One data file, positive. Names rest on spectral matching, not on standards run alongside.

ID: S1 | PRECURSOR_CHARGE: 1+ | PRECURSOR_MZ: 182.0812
72.081, 31;
91.054, 83 (C7H7+ loss of C2H5NO3);
95.049, 32 (C6H7O+ loss of C3H5NO2);
111.092, 35;
119.049, 246 (C8H7O+ loss of CH5NO2);
123.044, 400 (C7H7O2+ loss of C2H5NO);
136.076, 999 (C8H10NO+ loss of CH2O2);
137.079, 49;
147.044, 192 (C9H7O2+ loss of H2O + NH3);
165.055, 350 (C9H9O3+ loss of NH3);
165.102, 22;
182.081, 108 (C9H12NO3+ (precursor))
//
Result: Neutral formula C9H11NO3 ([M+H]+); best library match Tyrosine, SMILES NC(Cc1ccc(O)cc1)C(=O)O. Compound class: Carboxylic acids and derivatives. RT = 20 s

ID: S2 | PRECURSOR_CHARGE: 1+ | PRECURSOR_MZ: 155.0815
70.065, 162 (C4H8N+ loss of C3H3NO2);
72.081, 45 (C4H10N+ loss of C3HNO2);
86.060, 65 (C4H8NO+ loss of C3H3NO);
95.060, 456 (C5H7N2+ loss of C2H4O2);
96.044, 92 (C5H6NO+ loss of C2H5NO);
109.076, 98 (C6H9N2+ loss of CH2O2);
110.060, 86 (C6H8NO+ loss of CH3NO);
110.071, 341;
111.055, 68 (C5H7N2O+ loss of C2H4O);
111.092, 33 (C6H11N2+ loss of CO2);
112.076, 44 (C6H10NO+ loss of HNCO);
112.087, 42;
123.055, 89 (C6H7N2O+ loss of CH4O);
126.055, 30 (C6H8NO2+ loss of CH3N);
136.076, 70;
136.931, 40;
137.071, 736 (C7H9N2O+ loss of H2O);
137.107, 99;
138.055, 52 (C7H8NO2+ loss of NH3);
138.076, 31;
138.091, 189;
155.081, 999 (C7H11N2O2+ (precursor))
//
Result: C7H11N2O2+; most likely C7H10N2O2 as [M+H]+. No structure assigned. (p = 0.92). RT = 20 s.
Possible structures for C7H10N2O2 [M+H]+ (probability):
3-(1-methylimidazol-4-yl)propanoic acid, Cn1cnc(CCC(=O)O)c1 0.13
other 0.87

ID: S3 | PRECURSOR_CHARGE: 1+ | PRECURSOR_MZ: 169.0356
55.030, 8;
62.060, 10;
69.045, 6;
70.040, 20;
70.065, 16;
72.081, 8;
95.060, 13;
98.035, 35 (C3H4N3O+ loss of C2HNO2);
99.019, 11;
108.044, 20;
109.076, 11;
123.092, 7;
125.071, 6;
126.030, 139 (C4H4N3O2+ loss of HNCO);
126.055, 15;
141.041, 292 (C4H5N4O2+ loss of CO);
144.040, 6;
150.055, 7;
150.091, 10;
151.086, 33;
152.009, 94;
169.036, 999 (C5H5N4O3+ (precursor))
//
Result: C5H4N4O3, [M+H]+: Uric acid or an isomer (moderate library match). O=c1[nH]c(=O)c2[nH]c(=O)[nH]c2[nH]1. Class: Organoheterocyclic compounds > Imidazopyrimidines. RT = 20 s

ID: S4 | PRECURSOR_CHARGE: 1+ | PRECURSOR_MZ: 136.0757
91.054, 999 (C7H7+ loss of CH3NO);
92.057, 45;
107.049, 26;
109.065, 29;
118.065, 41 (C8H8N+ loss of H2O);
119.049, 568 (C8H7O+ loss of NH3);
120.052, 29;
136.076, 639 (C8H10NO+ (precursor))
//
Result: The ion is C8H10NO+. Possibly formed in the source. (p = 1.00). RT = 21 s

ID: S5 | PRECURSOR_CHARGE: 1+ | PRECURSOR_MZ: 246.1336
55.055, 69 (C4H7+);
72.081, 56 (C4H10N+);
83.049, 46 (C5H7O+);
84.081, 135 (C5H10N+);
86.097, 240 (C5H12N+);
100.076, 139 (C5H10NO+);
101.060, 197 (C5H9O2+);
102.091, 63 (C5H12NO+);
110.060, 42 (C6H8NO+);
111.044, 77 (C6H7O2+);
112.076, 148 (C6H10NO+);
126.091, 44 (C7H12NO+);
128.071, 63 (C6H10NO2+);
130.086, 139 (C6H12NO2+);
142.086, 159 (C7H12NO2+);
154.086, 48 (C8H12NO2+ loss of C3H8O3);
164.107, 49 (C10H14NO+ loss of CH6O4);
192.102, 86 (C11H14NO2+ loss of 3 H2O);
200.128, 126 (C10H18NO3+ loss of CH2O2);
210.113, 305 (C11H16NO3+ loss of 2 H2O);
228.123, 283 (C11H18NO4+ loss of H2O);
246.134, 999 (C11H20NO5+ (precursor))
//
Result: The ion is C11H20NO5+. (p = 0.99). RT = 21 s

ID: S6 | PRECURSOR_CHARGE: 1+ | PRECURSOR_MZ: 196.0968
55.055, 276 (C4H7+);
59.050, 46 (C3H7O+);
70.065, 30;
72.081, 114 (C4H10N+);
83.049, 151 (C5H7O+);
84.081, 21;
86.097, 22;
95.060, 59;
96.044, 999 (C5H6NO+);
97.047, 24;
101.060, 614 (C5H9O2+ loss of C5H5NO);
107.060, 20;
125.071, 23;
135.091, 23;
150.091, 37;
152.071, 32;
172.953, 30;
177.102, 31;
178.086, 86 (C10H12NO2+ loss of H2O);
179.081, 46;
179.118, 65;
196.097, 859 (C10H14NO3+ (precursor))
//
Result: The ion is C10H14NO3+. (p = 0.99). RT = 22 s

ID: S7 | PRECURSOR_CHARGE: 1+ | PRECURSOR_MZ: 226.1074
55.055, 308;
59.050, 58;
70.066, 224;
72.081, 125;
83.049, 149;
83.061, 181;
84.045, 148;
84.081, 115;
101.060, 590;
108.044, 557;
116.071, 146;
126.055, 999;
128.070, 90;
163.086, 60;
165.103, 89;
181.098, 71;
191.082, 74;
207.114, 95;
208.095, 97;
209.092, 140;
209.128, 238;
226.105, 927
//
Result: Not annotated. RT = 23 s

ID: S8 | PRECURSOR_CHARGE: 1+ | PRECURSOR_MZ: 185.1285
60.044, 26 (C2H6NO+);
70.064, 141 (C4H8N+);
72.080, 27 (C4H10N+);
84.043, 28 (C4H6NO+);
84.080, 27;
86.095, 37;
88.075, 29;
109.076, 29 (C6H9N2+ loss of C3H8O2);
110.084, 43;
123.092, 57 (C7H11N2+ loss of C2H6O2);
125.023, 43;
125.071, 42 (C6H9N2O+ loss of C3H8O);
126.055, 54 (C6H8NO2+ loss of C3H9N);
138.055, 34;
139.086, 33 (C7H11N2O+ loss of C2H6O);
149.071, 40;
149.108, 99 (C9H13N2+ loss of 2 H2O);
157.097, 25 (C7H13N2O2+ loss of C2H4);
167.082, 71;
167.118, 401 (C9H15N2O+ loss of H2O);
168.102, 40 (C9H14NO2+ loss of NH3);
185.129, 999 (C9H17N2O2+ (precursor))
//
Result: The ion is C9H17N2O2+. (p = 0.97). RT = 23 s

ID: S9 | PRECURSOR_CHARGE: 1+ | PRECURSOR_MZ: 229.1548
60.081, 26 (C3H10N+);
70.065, 75 (C4H8N+);
72.081, 38 (C4H10N+);
84.045, 17 (C4H6NO+);
84.081, 29 (C5H10N+);
86.097, 26 (C5H12N+);
100.076, 128 (C5H10NO+);
109.076, 24 (C6H9N2+);
124.076, 20 (C7H10NO+);
130.086, 22 (C6H12NO2+ loss of C5H9NO);
142.086, 124 (C7H12NO2+ loss of C4H9NO);
151.087, 23 (C8H11N2O+ loss of C3H10O2);
153.102, 35 (C8H13N2O+ loss of C3H8O2);
165.102, 17 (C9H13N2O+ loss of C2H8O2);
167.082, 38 (C8H11N2O2+ loss of C3H10O);
183.112, 36 (C9H15N2O2+ loss of C2H6O);
193.097, 31;
193.134, 30 (C11H17N2O+ loss of 2 H2O);
197.092, 20;
211.108, 75;
211.144, 64 (C11H19N2O2+ loss of H2O);
229.155, 999 (C11H21N2O3+ (precursor))
//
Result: The ion is C11H21N2O3+. (p = 0.99). RT = 24 s

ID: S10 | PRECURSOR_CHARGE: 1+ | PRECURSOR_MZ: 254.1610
55.054, 26;
70.065, 106 (C4H8N+);
72.080, 89 (C4H10N+);
84.081, 50 (C5H10N+);
86.096, 34;
98.060, 33;
101.060, 40;
110.071, 55 (C5H8N3+);
125.071, 39;
140.081, 34;
148.075, 24;
153.102, 38;
157.109, 34;
167.118, 93 (C9H15N2O+ loss of C2H5N3O);
194.129, 206 (C10H16N3O+ loss of CH4N2O);
195.113, 999 (C10H15N2O2+ loss of CH5N3);
196.117, 59;
208.097, 50;
235.109, 27;
236.093, 28;
237.135, 63 (C11H17N4O2+ loss of NH3);
254.162, 878 (C11H20N5O2+ (precursor))
//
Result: The ion is C11H20N5O2+. Class: Carboxylic acids and derivatives. (p = 1.00). RT = 24 s

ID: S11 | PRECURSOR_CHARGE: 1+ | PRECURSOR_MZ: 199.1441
70.065, 118 (C4H8N+);
72.081, 294 (C4H10N+);
74.097, 60 (C4H12N+);
84.081, 69 (C5H10N+);
100.076, 52 (C5H10NO+ loss of C5H9NO);
102.091, 80 (C5H12NO+ loss of C5H7NO);
109.076, 37 (C6H9N2+ loss of C4H10O2);
121.076, 55 (C7H9N2+ loss of C3H10O2);
123.092, 82 (C7H11N2+ loss of C3H8O2);
124.063, 32;
135.092, 48 (C8H11N2+ loss of C2H8O2);
137.107, 56 (C8H13N2+ loss of C2H6O2);
139.087, 77 (C7H11N2O+ loss of C3H8O);
149.071, 34;
153.102, 238 (C8H13N2O+ loss of C2H6O);
163.087, 179;
163.123, 65 (C10H15N2+ loss of 2 H2O);
167.082, 59;
181.097, 287;
181.134, 364 (C10H17N2O+ loss of H2O);
182.117, 164 (C10H16NO2+ loss of NH3);
199.144, 999 (C10H19N2O2+ (precursor))
//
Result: The ion is C10H19N2O2+. (p = 0.96). RT = 25 s.
Possible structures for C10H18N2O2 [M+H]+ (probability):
[5-[(4-aminobutylamino)methyl]furan-2-yl]methanol, NCCCCNCc1ccc(CO)o1 0.23
1,6-diazacyclododecane-7,12-dione, O=C1CCCCC(=O)NCCCCN1 0.05
other 0.72

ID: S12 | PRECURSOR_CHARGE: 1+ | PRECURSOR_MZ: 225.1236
55.055, 83 (C4H7+);
70.065, 202 (C4H8N+);
72.081, 158 (C4H10N+);
84.045, 52 (C4H6NO+);
84.081, 100 (C5H10N+);
86.096, 42 (C5H12N+);
100.076, 186 (C5H10NO+);
101.060, 174 (C5H9O2+);
107.061, 49 (C6H7N2+);
108.045, 271 (C6H6NO+);
125.071, 72 (C6H9N2O+);
126.055, 253 (C6H8NO2+ loss of C5H9NO);
165.102, 90 (C9H13N2O+ loss of C2H4O2);
166.086, 42 (C9H12NO2+ loss of C2H5NO);
179.118, 114 (C10H15N2O+ loss of CH2O2);
181.097, 54 (C9H13N2O2+ loss of C2H4O);
193.097, 45 (C10H13N2O2+ loss of CH4O);
207.078, 44;
207.113, 500 (C11H15N2O2+ loss of H2O);
208.097, 48 (C11H14NO3+ loss of NH3);
209.128, 42;
225.124, 999 (C11H17N2O3+ (precursor))
//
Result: C11H17N2O3+; most likely C11H16N2O3 as [M+H]+. No structure assigned. (p = 0.82). RT = 25 s

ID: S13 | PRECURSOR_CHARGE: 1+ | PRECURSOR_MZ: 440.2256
70.065, 399 (C4H8N+);
84.045, 52 (C4H6NO+);
112.087, 151 (C5H10N3+);
113.071, 24 (C5H9N2O+);
115.087, 82 (C5H11N2O+);
116.071, 414 (C5H10NO2+);
127.087, 70 (C6H11N2O+);
140.082, 30 (C6H10N3O+);
152.082, 30 (C7H10N3O+);
155.082, 34 (C7H11N2O2+);
173.092, 530 (C7H13N2O3+);
181.097, 55 (C9H13N2O2+);
208.108, 30 (C10H14N3O2+);
209.092, 106 (C10H13N2O3+);
226.120, 29;
240.146, 120 (C10H18N5O2+);
251.114, 49 (C11H15N4O3+);
268.141, 271 (C11H18N5O3+);
297.167, 25 (C12H21N6O3+);
325.162, 31 (C13H21N6O4+);
343.172, 44 (C13H23N6O5+ loss of C5H7NO);
440.226, 999 (C18H30N7O6+ (precursor))
//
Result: C18H30N7O6+; most likely C18H29N7O6 as [M+H]+. No structure assigned. Class: Polypeptides. (p = 1.00). RT = 26 s.
Possible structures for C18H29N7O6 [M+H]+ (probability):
N=C(N)NCCCC(NC(=O)C1CCC(=O)N1)C(=O)NCC(=O)N1CCCC1C(=O)O (in silico) 0.21
other 0.79

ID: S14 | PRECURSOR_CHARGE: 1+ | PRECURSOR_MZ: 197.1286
55.055, 51 (C4H7+);
70.065, 61 (C4H8N+);
72.081, 74 (C4H10N+);
84.081, 29 (C5H10N+);
96.045, 109 (C5H6NO+);
97.076, 39 (C5H9N2+);
101.060, 76 (C5H9O2+ loss of C5H8N2);
128.071, 33 (C6H10NO2+ loss of C4H7N);
137.071, 23 (C7H9N2O+ loss of C3H8O);
137.107, 45 (C8H13N2+ loss of C2H4O2);
138.055, 23 (C7H8NO2+ loss of C3H9N);
150.092, 20 (C9H12NO+ loss of CH5NO);
151.039, 21;
151.087, 23 (C8H11N2O+ loss of C2H6O);
152.071, 29 (C8H10NO2+ loss of C2H7N);
175.028, 21;
178.086, 27;
179.082, 71;
179.118, 147 (C10H15N2O+ loss of H2O);
180.066, 34;
180.101, 49;
197.129, 999 (C10H17N2O2+ (precursor))
//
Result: The ion is C10H17N2O2+. Possibly formed in the source. (p = 1.00). RT = 26 s

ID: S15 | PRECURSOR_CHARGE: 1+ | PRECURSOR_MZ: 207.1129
55.055, 17;
70.065, 12;
72.081, 19;
82.065, 27 (C5H8N+);
84.081, 33 (C5H10N+);
86.096, 12;
95.060, 12;
100.076, 495 (C5H10NO+);
101.060, 12;
107.061, 47 (C6H7N2+);
108.044, 118 (C6H6NO+ loss of C5H9NO);
110.071, 17;
112.076, 31 (C6H10NO+ loss of C5H5NO);
120.081, 16;
126.055, 49 (C6H8NO2+ loss of C5H7N);
161.108, 12;
162.091, 17;
189.007, 16;
189.066, 16;
189.102, 59 (C11H13N2O+ loss of H2O);
190.086, 19;
207.113, 999 (C11H15N2O2+ (precursor))
//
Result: The ion is C11H15N2O2+. (p = 1.00). RT = 27 s

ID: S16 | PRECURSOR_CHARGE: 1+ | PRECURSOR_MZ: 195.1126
55.055, 31 (C4H7+);
58.066, 25 (C3H8N+);
70.065, 32 (C4H8N+);
72.081, 44 (C4H10N+);
83.049, 21 (C5H7O+);
84.081, 24 (C5H10N+);
95.060, 26 (C5H7N2+);
96.045, 97 (C5H6NO+ loss of C5H9NO);
98.060, 19 (C5H8NO+ loss of C5H7NO);
101.060, 66 (C5H9O2+ loss of C5H6N2);
107.060, 24 (C6H7N2+ loss of C4H8O2);
110.071, 19;
135.044, 105 (C8H7O2+ loss of C2H8N2);
135.092, 59 (C8H11N2+ loss of C2H4O2);
136.047, 21;
149.107, 49 (C9H13N2+ loss of CH2O2);
150.092, 34 (C9H12NO+ loss of CH3NO);
177.066, 19;
177.102, 241 (C10H13N2O+ loss of H2O);
178.086, 54 (C10H12NO2+ loss of NH3);
178.122, 20;
195.112, 999 (C10H15N2O2+ (precursor))
//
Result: The ion is C10H15N2O2+. (p = 0.99). RT = 27 s

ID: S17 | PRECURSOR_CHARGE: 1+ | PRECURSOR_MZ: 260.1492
70.065, 67 (C4H8N+);
72.081, 67 (C4H10N+);
84.081, 313 (C5H10N+);
86.097, 534 (C5H12N+);
87.032, 87;
88.039, 164 (C3H6NO2+);
98.096, 102 (C6H12N+);
116.107, 107 (C6H14NO+);
128.107, 85 (C7H14NO+);
129.102, 90;
130.086, 80 (C6H12NO2+);
132.102, 71 (C6H14NO2+);
140.107, 123 (C8H14NO+);
144.102, 107 (C7H14NO2+);
145.074, 312;
178.123, 77 (C11H16NO+ loss of CH6O4);
196.133, 167 (C11H18NO2+ loss of CH2O2 + H2O);
214.144, 999 (C11H20NO3+ loss of CH2O2);
224.128, 72 (C12H18NO3+ loss of 2 H2O);
232.155, 133 (C11H22NO4+ loss of CO);
242.139, 619 (C12H20NO4+ loss of H2O);
260.150, 429 (C12H22NO5+ (precursor))
//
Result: The ion is C12H22NO5+. Class: Carboxylic acids and derivatives. (p = 0.98). RT = 27 s

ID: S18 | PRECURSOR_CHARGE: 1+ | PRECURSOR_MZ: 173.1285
56.965, 29;
69.070, 24 (C5H9+);
70.065, 36 (C4H8N+);
71.049, 55 (C4H7O+);
72.045, 71 (C3H6NO+);
72.081, 169 (C4H10N+);
86.097, 631 (C5H12N+ loss of C3H5NO2);
95.060, 35;
100.076, 70 (C5H10NO+ loss of C3H7NO);
103.123, 53 (C5H15N2+ loss of C3H2O2);
110.071, 22;
113.107, 48 (C6H13N2+ loss of C2H4O2);
114.091, 999 (C6H12NO+ loss of C2H5NO);
115.095, 32;
116.071, 39;
131.118, 510 (C6H15N2O+ loss of C2H2O);
149.940, 27;
156.138, 256;
173.129, 91 (C8H17N2O2+ (precursor))
//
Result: Neutral formula C8H16N2O2 ([M+H]+); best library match N-(4-acetamidobutyl)acetamide, SMILES CC(=O)NCCCCNC(C)=O. Compound class: Carboxylic acids and derivatives. RT = 28 s

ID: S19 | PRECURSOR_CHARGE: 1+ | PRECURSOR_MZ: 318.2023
70.065, 185 (C4H8N+);
72.081, 539 (C4H10N+);
84.045, 35;
84.081, 32;
86.097, 999 (C5H12N+);
87.100, 28;
110.071, 28;
116.071, 26;
120.081, 28;
129.102, 36;
157.134, 42 (C8H17N2O+);
185.165, 708 (C10H21N2O+);
186.168, 31;
201.123, 31;
213.160, 190 (C11H21N2O2+);
219.134, 42 (C9H19N2O4+ loss of C5H9NO)
//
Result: C14H28N3O5+; most likely C14H27N3O5 as [M+H]+. No structure assigned. Class: Polypeptides. (p = 0.99). RT = 29 s.
Possible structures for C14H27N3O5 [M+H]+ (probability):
Val-Ile-Ser, CCC(C)C(NC(=O)C(N)C(C)C)C(=O)NC(CO)C(=O)O 0.13
Val-Leu-Ser, CC(C)CC(NC(=O)C(N)C(C)C)C(=O)NC(CO)C(=O)O 0.06
Ile-Val-Ser, CCC(C)C(N)C(=O)NC(C(=O)NC(CO)C(=O)O)C(C)C 0.06
Leu-Val-Ser, CC(C)CC(N)C(=O)NC(C(=O)NC(CO)C(=O)O)C(C)C 0.03
other 0.72

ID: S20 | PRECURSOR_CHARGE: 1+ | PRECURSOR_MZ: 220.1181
60.045, 575;
69.070, 36 (C5H9+);
72.045, 89 (C3H6NO+);
85.065, 81 (C5H9O+);
86.097, 355 (C5H12N+);
87.055, 30;
87.100, 30;
90.055, 999 (C3H8NO2+);
95.049, 40 (C6H7O+);
98.024, 79 (C4H4NO2+);
103.075, 81 (C5H11O2+);
116.034, 155 (C4H6NO3+);
124.076, 113 (C7H10NO+ loss of C2H8O4);
132.102, 416;
133.106, 50;
142.086, 67 (C7H12NO2+ loss of C2H6O3);
173.129, 205;
174.133, 45;
175.087, 31;
184.097, 220 (C9H14NO3+ loss of 2 H2O);
202.108, 293 (C9H16NO4+ loss of H2O);
220.118, 288 (C9H18NO5+ (precursor))
//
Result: [M+H]+ of C9H17NO5. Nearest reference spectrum pantothenic acid, OC(=O)CCNC(=O)C(O)C(C)(C)CO; the fit is partial, so an isomer is as likely. Belongs to Organic oxygen compounds > Organooxygen compounds. RT = 32 s

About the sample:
Organism or sample type: Homo sapiens
Acquired on: Q Exactive
Time: waking
Extract: 80% methanol
Material: saliva
Data set: SEED - Saliva Dataset
Tags: saliva, human, SEED
MassIVE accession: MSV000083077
